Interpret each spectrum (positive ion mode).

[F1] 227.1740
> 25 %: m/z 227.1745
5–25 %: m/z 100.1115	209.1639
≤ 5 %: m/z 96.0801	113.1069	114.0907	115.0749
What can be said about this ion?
Ion formula C12H23N2O2+; adduct and structure open. Estimated probability 0.99. RT = 21.1 min.
Peak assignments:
  96.0801: C6H10N+
  100.1115: C6H14N+
  113.1069: C6H13N2+
  114.0907: C6H12NO+
  209.1639: C12H21N2O+
  227.1745: C12H23N2O2+ (precursor)

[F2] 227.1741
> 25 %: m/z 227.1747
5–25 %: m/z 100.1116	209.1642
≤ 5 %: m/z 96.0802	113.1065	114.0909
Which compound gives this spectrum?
Ion formula C12H23N2O2+; adduct and structure open. Estimated probability 0.99. RT = 21.1 min.
Peak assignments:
  96.0802: C6H10N+
  100.1116: C6H14N+
  114.0909: C6H12NO+
  209.1642: C12H21N2O+
  227.1747: C12H23N2O2+ (precursor)

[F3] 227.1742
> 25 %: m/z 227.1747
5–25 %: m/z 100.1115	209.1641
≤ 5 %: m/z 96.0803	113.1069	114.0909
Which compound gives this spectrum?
Ion formula C12H23N2O2+; adduct and structure open. Estimated probability 0.99. RT = 21.3 min.
Peak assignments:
  96.0803: C6H10N+
  100.1115: C6H14N+
  114.0909: C6H12NO+
  209.1641: C12H21N2O+
  227.1747: C12H23N2O2+ (precursor)

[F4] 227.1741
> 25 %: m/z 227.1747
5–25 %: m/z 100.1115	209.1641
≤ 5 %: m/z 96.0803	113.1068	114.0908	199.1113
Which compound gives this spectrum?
Ion formula C12H23N2O2+; adduct and structure open. Estimated probability 0.99. RT = 21.3 min.
Peak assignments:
  96.0803: C6H10N+
  100.1115: C6H14N+
  114.0908: C6H12NO+
  209.1641: C12H21N2O+
  227.1747: C12H23N2O2+ (precursor)

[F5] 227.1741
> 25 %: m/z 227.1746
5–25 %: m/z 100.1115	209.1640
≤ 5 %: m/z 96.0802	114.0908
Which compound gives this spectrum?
Ion C12H23N2O2+, likely [M+H]+ of C12H22N2O2; structure open. Estimated probability 0.93. RT = 21.6 min.
Peak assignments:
  96.0802: C6H10N+
  100.1115: C6H14N+
  114.0908: C6H12NO+
  209.1640: C12H21N2O+
  227.1746: C12H23N2O2+ (precursor)
Ranked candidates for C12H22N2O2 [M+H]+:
  1,8-diazacyclotetradeca-7,14-diene-7,14-diol, OC1=NCCCCCC(O)=NCCCCC1: 41%
  1,8-diazacyclotetradecane-2,7-dione, O=C1CCCCC(=O)NCCCCCCN1: 11%
  6-(3,4,5,6-tetrahydro-2H-azepin-7-ylamino)hexanoic acid, O=C(O)CCCCCNC1=NCCCCC1: 6%
  not listed: 42%

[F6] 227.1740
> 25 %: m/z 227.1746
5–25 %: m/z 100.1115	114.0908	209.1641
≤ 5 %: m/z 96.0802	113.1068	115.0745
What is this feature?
Ion formula C12H23N2O2+; adduct and structure open. Estimated probability 0.99. RT = 21.6 min.
Peak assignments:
  96.0802: C6H10N+
  100.1115: C6H14N+
  114.0908: C6H12NO+
  209.1641: C12H21N2O+
  227.1746: C12H23N2O2+ (precursor)

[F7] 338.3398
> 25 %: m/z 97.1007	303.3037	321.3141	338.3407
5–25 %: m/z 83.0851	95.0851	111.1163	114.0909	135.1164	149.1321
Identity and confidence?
Ion C22H44NO+, likely [M+H]+ of C22H43NO; structure open. Estimated probability 0.99. RT = 21.8 min.
Peak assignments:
  83.0851: C6H11+
  95.0851: C7H11+
  97.1007: C7H13+
  111.1163: C8H15+
  114.0909: C6H12NO+
  135.1164: C10H15+
  149.1321: C11H17+
  303.3037: C22H39+
  321.3141: C22H41O+
  338.3407: C22H44NO+ (precursor)

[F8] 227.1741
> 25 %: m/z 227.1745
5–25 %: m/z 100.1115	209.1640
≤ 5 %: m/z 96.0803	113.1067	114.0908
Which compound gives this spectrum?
Ion formula C12H23N2O2+; adduct and structure open. Estimated probability 0.99. RT = 21.8 min.
Peak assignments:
  96.0803: C6H10N+
  100.1115: C6H14N+
  114.0908: C6H12NO+
  209.1640: C12H21N2O+
  227.1745: C12H23N2O2+ (precursor)

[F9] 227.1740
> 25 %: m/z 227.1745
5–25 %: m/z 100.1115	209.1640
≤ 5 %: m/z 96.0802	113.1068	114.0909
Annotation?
Ion formula C12H23N2O2+; adduct and structure open. Estimated probability 0.99. RT = 21.8 min.
Peak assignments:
  96.0802: C6H10N+
  100.1115: C6H14N+
  114.0909: C6H12NO+
  209.1640: C12H21N2O+
  227.1745: C12H23N2O2+ (precursor)

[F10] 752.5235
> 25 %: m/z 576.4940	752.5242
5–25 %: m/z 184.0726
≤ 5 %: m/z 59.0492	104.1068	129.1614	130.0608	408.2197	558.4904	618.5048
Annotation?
Ion C40H75NNaO10+, likely [M+Na]+ of C40H75NO10; structure open. This ion alone may not settle the call. Estimated probability 0.91. RT = 21.8 min.
Peak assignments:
  576.4940: C34H67NNaO4+
  752.5242: C40H75NNaO10+ (precursor)

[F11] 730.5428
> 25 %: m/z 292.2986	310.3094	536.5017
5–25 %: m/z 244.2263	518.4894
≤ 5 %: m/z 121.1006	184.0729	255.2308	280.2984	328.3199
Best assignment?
Ion C40H76NO10+, likely [M+H]+ of C40H75NO10; structure open. Likely class: Sphingolipids. Estimated probability 0.96. RT = 21.9 min.
Peak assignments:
  244.2263: C14H30NO2+
  292.2986: C20H38N+
  310.3094: C20H40NO+
  328.3199: C20H42NO2+
  536.5017: C34H66NO3+
Ranked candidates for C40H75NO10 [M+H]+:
  CCCCCCC=CCCCCCCCCCC(O)C(COC1OC(C(=O)O)C(O)C(O)C1O)NC(=O)C(O)CCCCCCCCCCCC: 45%
  not listed: 55%

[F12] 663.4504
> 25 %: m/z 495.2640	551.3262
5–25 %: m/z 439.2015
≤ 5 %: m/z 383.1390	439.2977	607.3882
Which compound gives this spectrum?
Level 2: Tris(2,4-di-tert-butylphenyl)phosphate | C42H63O4P | [M+H]+ | CC(C)(C)c1ccc(OP(=O)(Oc2ccc(C(C)(C)C)cc2C(C)(C)C)Oc2ccc(C(C)(C)C)cc2C(C)(C)C)c(C(C)(C)C)c1. RT = 21.9 min.
Peak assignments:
  383.1390: C22H24O4P+
  439.2015: C26H32O4P+
  495.2640: C30H40O4P+
  551.3262: C34H48O4P+
  607.3882: C38H56O4P+

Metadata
Source given for the study: environmental samples
MS platform: LTQ Orbitrap Elite
Material: bulk seawater dissolved organic matter
Extract: solid phase extraction, PPL 200 mg
Dataset: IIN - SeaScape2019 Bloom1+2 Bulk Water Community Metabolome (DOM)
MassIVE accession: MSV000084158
